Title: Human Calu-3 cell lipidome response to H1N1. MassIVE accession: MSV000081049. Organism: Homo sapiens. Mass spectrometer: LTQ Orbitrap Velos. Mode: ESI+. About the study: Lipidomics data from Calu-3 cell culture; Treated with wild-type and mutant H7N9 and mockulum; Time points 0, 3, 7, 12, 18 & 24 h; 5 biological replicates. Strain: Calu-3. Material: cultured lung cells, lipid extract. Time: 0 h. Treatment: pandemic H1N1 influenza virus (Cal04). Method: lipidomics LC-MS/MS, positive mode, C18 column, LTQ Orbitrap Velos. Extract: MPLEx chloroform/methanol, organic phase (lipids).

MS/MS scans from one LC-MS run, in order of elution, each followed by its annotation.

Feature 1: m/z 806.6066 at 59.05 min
184.073|1.000 [C5H15NO4P+] 389.305|0.523 [C25H41O3+] 95.086|0.292 [C7H11+] 146.982|0.283
320.331|0.270 [C22H42N+] 93.070|0.214 [C7H9+] 109.101|0.150 [C8H13+] 119.086|0.148 [C9H11+]
121.101|0.146 [C9H13+] 91.054|0.141 [C7H7+] 418.308|0.133 [C22H45NO4P+] 417.337|0.124 [C27H45O3+]
135.117|0.117 [C10H15+] 105.070|0.108 [C8H9+] 131.086|0.108 [C10H11+] 107.086|0.099 [C8H11+]
133.101|0.099 [C10H13+] 185.076|0.088 623.443|0.079 [C36H64O6P+] 283.263|0.073 [C18H35O2+]
186.078|0.059 149.133|0.057 [C11H17+] 117.069|0.055 [C9H9+] 386.274|0.046
125.000|0.045 [C2H6O4P+] 412.724|0.044 145.102|0.041 [C11H13+] 123.117|0.040 [C9H15+]
Composition C47H85NO7P+; not identified further. Likely class: Glycerophospholipids.

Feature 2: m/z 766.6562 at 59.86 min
264.268|1.000 [C18H34N+] 252.268|0.124 [C17H34N+] 282.279|0.115 [C18H36NO+] 184.073|0.046
588.607|0.041 [C40H78NO+] 668.474|0.041 340.357|0.026 604.602|0.023
Likely formula C46H89NO8 ([M+H-H2O]+, ion C46H88NO7+). Likely class: Sphingolipids.

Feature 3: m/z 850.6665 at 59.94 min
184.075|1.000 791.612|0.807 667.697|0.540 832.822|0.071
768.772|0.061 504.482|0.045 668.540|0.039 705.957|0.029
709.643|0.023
ether phosphatidylcholine; PC O-42:5; C50H92NO7P; [M+H]+.

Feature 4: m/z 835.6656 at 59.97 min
652.600|1.000 776.592|0.358 [C44H84NNaO6P+ (loss of C3H9N)] 146.982|0.119 [C2H5NaO4P+] 835.666|0.037 [precursor]
652.489|0.035 184.073|0.028 612.606|0.026
[M+Na]+ of SM 42:2;O2, C47H93N2O6P.

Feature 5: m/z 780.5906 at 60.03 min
361.273|1.000 [C23H37O3+] 420.323|0.377 [C22H47NO4P+] 389.304|0.354 [C25H41O3+] 322.346|0.241 [C22H44N+]
203.179|0.171 [C15H23+] 133.101|0.137 [C10H13+] 119.085|0.135 [C9H11+] 95.086|0.115 [C7H11+]
121.101|0.111 [C9H13+] 91.054|0.110 [C7H7+] 129.054|0.107 [C6H9O3+] 269.225|0.102
107.085|0.084 [C8H11+] 93.070|0.081 [C7H9+] 392.289|0.074 340.358|0.068 [C22H46NO+]
135.117|0.067 [C10H15+] 184.073|0.064 [C5H15NO4P+] 146.981|0.058 147.116|0.055 [C11H15+]
109.101|0.055 [C8H13+] 164.008|0.055 737.537|0.053 157.102|0.053 [C12H13+]
97.065|0.049 [C6H9O+] 131.086|0.049 [C10H11+] 159.117|0.048 [C12H15+] 145.102|0.048 [C11H13+]
Composition C45H83NO7P+; not identified further. Likely class: Glycerophospholipids.

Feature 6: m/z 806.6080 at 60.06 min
361.273|1.000 [C23H37O3+] 387.289|0.745 [C25H39O3+] 184.073|0.422 [C5H15NO4P+] 446.339|0.393 [C24H49NO4P+]
348.363|0.278 [C24H46N+] 119.086|0.237 [C9H11+] 203.179|0.200 [C15H23+] 121.101|0.184 [C9H13+]
420.323|0.179 [C22H47NO4P+] 93.070|0.173 [C7H9+] 129.055|0.160 [C6H9O3+] 95.086|0.153 [C7H11+]
91.054|0.146 [C7H7+] 415.321|0.142 [C27H43O3+] 133.101|0.122 [C10H13+] 107.086|0.120 [C8H11+]
322.346|0.104 [C22H44N+] 105.070|0.104 [C8H9+] 117.070|0.094 [C9H9+] 131.086|0.088 [C10H11+]
269.226|0.079 [C20H29+] 109.102|0.073 [C8H13+] 135.116|0.072 [C10H15+] 145.101|0.063 [C11H13+]
392.293|0.060 147.117|0.057 [C11H15+] 366.370|0.056 185.077|0.053
Composition C47H85NO7P+; not identified further. Likely class: Glycerophospholipids.

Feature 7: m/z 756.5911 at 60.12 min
393.336|1.000 [C25H45O3+] 367.320|0.354 [C23H43O3+] 364.261|0.179 [C18H39NO4P+] 365.305|0.167 [C23H41O3+]
339.289|0.134 [C21H39O3+] 266.284|0.080 [C18H36N+] 95.086|0.078 [C7H11+] 390.276|0.060 [C20H41NO4P+]
109.101|0.055 [C8H13+] 97.101|0.046 [C7H13+] 121.101|0.044 [C9H13+] 135.117|0.037
123.117|0.031 292.299|0.025 392.293|0.023 418.307|0.022
Composition C43H83NO7P+; not identified further.

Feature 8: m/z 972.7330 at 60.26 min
264.268|1.000 [C18H34N+] 252.268|0.207 [C17H34N+] 630.617|0.185 [C42H80NO2+] 282.279|0.090 [C18H36NO+]
632.632|0.084 [C42H82NO2+] 648.627|0.054 [C42H82NO3+] 618.618|0.049 [C41H80NO2+] 384.383|0.041 [C24H50NO2+]
366.373|0.021 121.101|0.020
Likely formula C54H101NO13 ([M+H]+, ion C54H102NO13+). Likely class: Sphingolipids.

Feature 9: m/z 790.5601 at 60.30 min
184.073|1.000 [C5H15NO4P+] 185.077|0.229 186.077|0.108 125.000|0.024
Likely formula C42H80NO10P ([M+H]+, ion C42H81NO10P+). Likely class: Glycerophospholipids.

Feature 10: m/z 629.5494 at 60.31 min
313.253|1.000 [C22H33O+] 629.549|0.498 [precursor] 387.289|0.234 [C25H39O3+] 201.164|0.214 [C15H21+]
215.179|0.206 [C16H23+] 295.242|0.191 [C22H31+] 331.263|0.103 [C22H35O2+] 187.148|0.101 [C14H19+]
173.132|0.100 [C13H17+] 159.117|0.092 [C12H15+] 131.086|0.075 [C10H11+] 189.164|0.075 [C14H21+]
203.179|0.073 [C15H23+] 161.132|0.072 [C12H17+] 95.086|0.072 [C7H11+] 121.101|0.072 [C9H13+]
145.101|0.070 [C11H13+] 133.101|0.068 [C10H13+] 175.148|0.064 [C13H19+] 213.163|0.063 [C16H21+]
229.195|0.061 [C17H25+] 287.237|0.058 [C20H31O+] 147.117|0.057 [C11H15+] 109.101|0.056 [C8H13+]
135.117|0.055 [C10H15+] 389.306|0.050 [C25H41O3+] 199.147|0.049 [C15H19+] 171.117|0.043 [C13H15+]
Composition C41H73O4+; not identified further. Likely class: Glycerolipids.

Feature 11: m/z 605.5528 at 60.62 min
95.086|1.000 [C7H11+] 109.101|0.669 [C8H13+] 97.101|0.452 [C7H13+] 121.101|0.431 [C9H13+]
135.117|0.381 [C10H15+] 123.117|0.318 [C9H15+] 111.117|0.213 [C8H15+] 605.550|0.191 [precursor]
149.132|0.174 [C11H17+] 93.070|0.172 [C7H9+] 107.086|0.156 [C8H11+] 137.132|0.130 [C10H17+]
265.253|0.124 [C18H33O+] 247.242|0.084 [C18H31+] 151.148|0.075 [C11H19+] 165.164|0.071 [C12H21+]
163.148|0.063 [C12H19+] 96.089|0.044 153.127|0.044 [C10H17O+] 111.081|0.042 [C7H11O+]
139.112|0.036 91.054|0.034 110.104|0.032 167.143|0.030
125.133|0.029 267.267|0.027 177.164|0.027 97.065|0.025
Composition C39H73O4+; not identified further. Likely class: Glycerolipids.

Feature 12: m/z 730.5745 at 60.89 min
339.289|1.000 [C21H39O3+] 367.321|0.231 [C23H43O3+] 392.292|0.165 [C20H43NO4P+] 294.315|0.075 [C20H40N+]
95.086|0.046 [C7H11+] 184.073|0.044 [C5H15NO4P+] 135.117|0.037 121.101|0.037
364.261|0.036 265.252|0.033 109.101|0.033 97.101|0.032
149.132|0.026 266.284|0.022
Composition C41H81NO7P+; not identified further. Likely class: Glycerophospholipids.
